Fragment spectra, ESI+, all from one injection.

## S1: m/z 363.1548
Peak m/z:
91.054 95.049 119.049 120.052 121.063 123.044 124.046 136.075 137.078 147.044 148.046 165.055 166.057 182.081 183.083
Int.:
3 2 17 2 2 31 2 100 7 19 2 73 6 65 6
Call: Composition C18H23N2O6+; not identified further. Confidence 1.00. tR 0.6 min.
Annotated peaks: 119.049: C8H7O+; 123.044: C7H7O2+; 136.075: C8H10NO+; 147.044: C9H7O2+; 165.055: C9H9O3+; 182.081: C9H12NO3+

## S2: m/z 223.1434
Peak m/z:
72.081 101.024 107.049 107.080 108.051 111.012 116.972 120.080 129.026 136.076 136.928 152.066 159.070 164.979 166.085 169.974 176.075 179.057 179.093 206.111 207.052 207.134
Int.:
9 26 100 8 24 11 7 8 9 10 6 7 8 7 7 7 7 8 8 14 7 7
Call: Composition C12H19N2O2+; not identified further. Confidence 0.94. tR 1.3 min.
Annotated peaks: 72.081: C4H10N+; 107.049: C7H7O+; 120.080: C8H10N+; 136.076: C8H10NO+

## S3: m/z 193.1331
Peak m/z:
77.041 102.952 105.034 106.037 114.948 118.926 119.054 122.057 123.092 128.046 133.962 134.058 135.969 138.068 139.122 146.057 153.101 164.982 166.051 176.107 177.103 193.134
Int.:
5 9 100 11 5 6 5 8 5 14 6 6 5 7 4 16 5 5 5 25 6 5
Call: Ion C11H17N2O+, likely [M+H]+ of C11H16N2O; structure open. Confidence 0.93. tR 2.7 min.
Candidates for C11H16N2O [M+H]+, with the chance of each: Aminobutyl benzamide, NCCCCNC(=O)c1ccccc1 (13%); N-(1-aminobutan-2-yl)benzamide, CCC(CN)NC(=O)c1ccccc1 (6%); other (81%)
Annotated peaks: 105.034: C7H5O+; 123.092: C7H11N2+; 176.107: C11H14NO+; 193.134: precursor

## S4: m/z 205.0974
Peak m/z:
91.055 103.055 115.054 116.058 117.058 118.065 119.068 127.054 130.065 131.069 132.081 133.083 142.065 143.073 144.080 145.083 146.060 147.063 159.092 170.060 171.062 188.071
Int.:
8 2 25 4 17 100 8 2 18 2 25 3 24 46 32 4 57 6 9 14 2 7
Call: [M+H]+, C11H12N2O2, NC(Cc1c[nH]c2ccccc12)C(=O)O, Tryptophan [level 2]. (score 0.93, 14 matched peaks). tR 2.9 min.
Annotated peaks: 115.054: C9H7+; 118.065: C8H8N+ (piece *c1c[nH]c2ccccc12); 127.054: C10H7+; 130.065: C9H8N+ indolylmethyl (quinolinium); 132.081: C9H10N+ (piece *Cc1c[nH]c2ccccc12); 142.065: C10H8N+; 143.073: C10H9N+•; 144.080: C10H10N+; 146.060: C9H8NO+; 159.092: C10H11N2+ tryptophan immonium; 170.060: C11H8NO+; 188.071: C11H10NO2+

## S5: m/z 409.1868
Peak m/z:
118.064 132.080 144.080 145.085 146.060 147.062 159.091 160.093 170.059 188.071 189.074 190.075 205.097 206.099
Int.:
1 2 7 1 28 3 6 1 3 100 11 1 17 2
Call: Composition C22H25N4O4+; not identified further. Likely class: Indoles and derivatives. Confidence 0.99. tR 2.9 min.
Candidates for C11H12N2O2 [2M+H]+, with the chance of each: Tryptophan, NC(Cc1c[nH]c2ccccc12)C(=O)O (30%); other (70%)
Annotated peaks: 144.080: C10H10N+; 146.060: C9H8NO+; 159.091: C10H11N2+; 188.071: C11H10NO2+; 205.097: C11H13N2O2+

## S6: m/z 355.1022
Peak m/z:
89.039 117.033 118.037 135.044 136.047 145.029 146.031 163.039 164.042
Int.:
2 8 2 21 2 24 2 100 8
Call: Chlorogenic Acid, C16H18O9, [M+H]+, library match (level 2). SMILES O=C(C=Cc1ccc(O)c(O)c1)OC1CC(O)(C(=O)O)CC(O)C1O Alternative with the same formula: Cryptochlorogenic acid (O=C(C=Cc1ccc(O)c(O)c1)OC1C(O)CC(O)(C(=O)O)CC1O). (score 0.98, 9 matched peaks). tR 3.6 min.
Annotated peaks: 89.039: C7H5+; 117.033: C8H5O+; 135.044: C8H7O2+; 145.029: C9H5O2+; 163.039: C9H7O3+

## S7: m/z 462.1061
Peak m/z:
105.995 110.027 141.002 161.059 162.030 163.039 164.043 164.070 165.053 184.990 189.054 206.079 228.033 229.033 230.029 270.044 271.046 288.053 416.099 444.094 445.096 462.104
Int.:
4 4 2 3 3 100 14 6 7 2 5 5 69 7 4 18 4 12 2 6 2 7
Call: Ion C18H24NO11S+, likely [M+H]+ of C18H23NO11S; structure open. Confidence 0.91. tR 3.8 min.
Annotated peaks: 105.995: C2H4NO2S+; 110.027: C2H8NO2S+; 163.039: C9H7O3+; 164.070: C9H10NO2+; 189.054: C11H9O3+; 228.033: C9H10NO4S+; 230.029: C8H8NO7+; 270.044: C11H12NO5S+; 288.053: C11H14NO6S+; 444.094: C18H22NO10S+; 462.104: precursor

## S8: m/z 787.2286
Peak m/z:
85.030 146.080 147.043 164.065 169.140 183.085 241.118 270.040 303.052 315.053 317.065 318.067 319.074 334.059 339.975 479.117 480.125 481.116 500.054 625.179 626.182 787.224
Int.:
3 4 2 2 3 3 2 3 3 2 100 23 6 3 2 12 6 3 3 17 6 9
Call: Composition C34H43O21+; not identified further. Likely class: Flavonoids. Confidence 1.00. tR 3.8 min.
Candidates, with the chance of each: COc1cc(-c2oc3cc(OC4OC(COC5OC(C)C(O)C(O)C5O)C(O)C(O)C4O)cc(O)c3c(=O)c2OC2OC(CO)C(O)C(O)C2O)ccc1O as [M+H]+ (12%); COc1cc(-c2oc3cc(OC4OC(CO)C(O)C(O)C4O)cc(O)c3c(=O)c2OC2OC(COC3OC(C)C(O)C(O)C3O)C(O)C(O)C2O)ccc1O as [M+H]+ (8%); COc1ccc(-c2oc3cc(OC4OC(CO)C(O)C(O)C4O)cc(O)c3c(=O)c2OC2OC(COC3OC(C)C(O)C(O)C3O)C(O)C(O)C2O)cc1O as [M+H]+ (7%); COc1cc(-c2[o+]c3cc(O)cc(OC4OC(CO)C(O)C(O)C4O)c3cc2OC2OC(COC3OC(C)C(O)C(O)C3O)C(O)C(O)C2O)cc(O)c1O as [M]+ (7%); other (66%)
Annotated peaks: 317.065: C16H13O7+; 479.117: C22H23O12+; 787.224: precursor

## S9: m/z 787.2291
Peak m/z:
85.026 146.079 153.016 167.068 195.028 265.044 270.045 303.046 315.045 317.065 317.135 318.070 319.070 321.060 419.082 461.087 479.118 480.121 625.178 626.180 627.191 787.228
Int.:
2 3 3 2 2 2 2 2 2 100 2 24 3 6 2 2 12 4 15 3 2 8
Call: Composition C34H43O21+; not identified further. Likely class: Flavonoids. Confidence 1.00. tR 3.8 min.
Candidates, with the chance of each: COc1cc(-c2oc3cc(OC4OC(COC5OC(C)C(O)C(O)C5O)C(O)C(O)C4O)cc(O)c3c(=O)c2OC2OC(CO)C(O)C(O)C2O)ccc1O as [M+H]+ (12%); COc1cc(-c2oc3cc(OC4OC(CO)C(O)C(O)C4O)cc(O)c3c(=O)c2OC2OC(COC3OC(C)C(O)C(O)C3O)C(O)C(O)C2O)ccc1O as [M+H]+ (8%); COc1ccc(-c2oc3cc(OC4OC(CO)C(O)C(O)C4O)cc(O)c3c(=O)c2OC2OC(COC3OC(C)C(O)C(O)C3O)C(O)C(O)C2O)cc1O as [M+H]+ (7%); COc1cc(-c2[o+]c3cc(O)cc(OC4OC(CO)C(O)C(O)C4O)c3cc2OC2OC(COC3OC(C)C(O)C(O)C3O)C(O)C(O)C2O)cc(O)c1O as [M]+ (7%); other (66%)
Annotated peaks: 317.065: C16H13O7+; 321.060: C15H13O8+; 479.118: C22H23O12+; 625.178: C28H33O16+; 787.228: precursor

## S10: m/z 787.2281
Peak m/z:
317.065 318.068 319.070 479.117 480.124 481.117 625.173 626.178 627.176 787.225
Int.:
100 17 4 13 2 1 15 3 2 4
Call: Composition C34H43O21+; not identified further. Confidence 1.00. tR 3.9 min.
Candidates, with the chance of each: COc1cc(-c2oc3cc(OC4OC(COC5OC(C)C(O)C(O)C5O)C(O)C(O)C4O)cc(O)c3c(=O)c2OC2OC(CO)C(O)C(O)C2O)ccc1O as [M+H]+ (12%); COc1cc(-c2oc3cc(OC4OC(CO)C(O)C(O)C4O)cc(O)c3c(=O)c2OC2OC(COC3OC(C)C(O)C(O)C3O)C(O)C(O)C2O)ccc1O as [M+H]+ (8%); COc1ccc(-c2oc3cc(OC4OC(CO)C(O)C(O)C4O)cc(O)c3c(=O)c2OC2OC(COC3OC(C)C(O)C(O)C3O)C(O)C(O)C2O)cc1O as [M+H]+ (7%); COc1cc(-c2[o+]c3cc(O)cc(OC4OC(CO)C(O)C(O)C4O)c3cc2OC2OC(COC3OC(C)C(O)C(O)C3O)C(O)C(O)C2O)cc(O)c1O as [M]+ (7%); other (66%)
Annotated peaks: 317.065: C16H13O7+; 479.117: C22H23O12+; 625.173: C28H33O16+; 787.225: precursor

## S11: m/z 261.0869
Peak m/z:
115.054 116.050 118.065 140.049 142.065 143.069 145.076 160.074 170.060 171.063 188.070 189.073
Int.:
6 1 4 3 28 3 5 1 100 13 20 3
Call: Composition C13H13N2O4+; not identified further. Confidence 0.92. tR 4.1 min.
Annotated peaks: 115.054: C9H7+; 142.065: C10H8N+; 145.076: C9H9N2+; 170.060: C11H8NO+; 188.070: C11H10NO2+

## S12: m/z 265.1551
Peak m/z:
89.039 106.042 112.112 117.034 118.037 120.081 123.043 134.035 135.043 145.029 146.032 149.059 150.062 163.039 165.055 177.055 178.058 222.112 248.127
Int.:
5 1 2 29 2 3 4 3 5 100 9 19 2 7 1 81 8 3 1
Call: Feruloylputrescine, C14H20N2O3, [M+H]+, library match (level 2). SMILES COc1cc(C=CC(=O)NCCCCN)ccc1O Stereochemistry is not determined. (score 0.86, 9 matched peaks). tR 4.1 min.
Annotated peaks: 89.039: C7H5+; 117.034: C8H5O+; 135.043: C8H7O2+; 145.029: C9H5O2+; 149.059: C9H9O2+ (piece *C=Cc1ccc(O)c(OC)c1); 163.039: C9H7O3+ caffeoyl acylium; 177.055: C10H9O3+ feruloyl acylium; 248.127: C14H18NO3+

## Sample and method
Organism or sample type: Solanum tuberosum
Acquired on: maXis Impact
Flesh color: Purple
Strain: All Blue
Treatment: raw (unprocessed)
Method: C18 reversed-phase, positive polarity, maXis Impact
Material: potato tuber
Title: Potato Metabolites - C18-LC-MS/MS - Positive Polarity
Tags: Potato metabolites
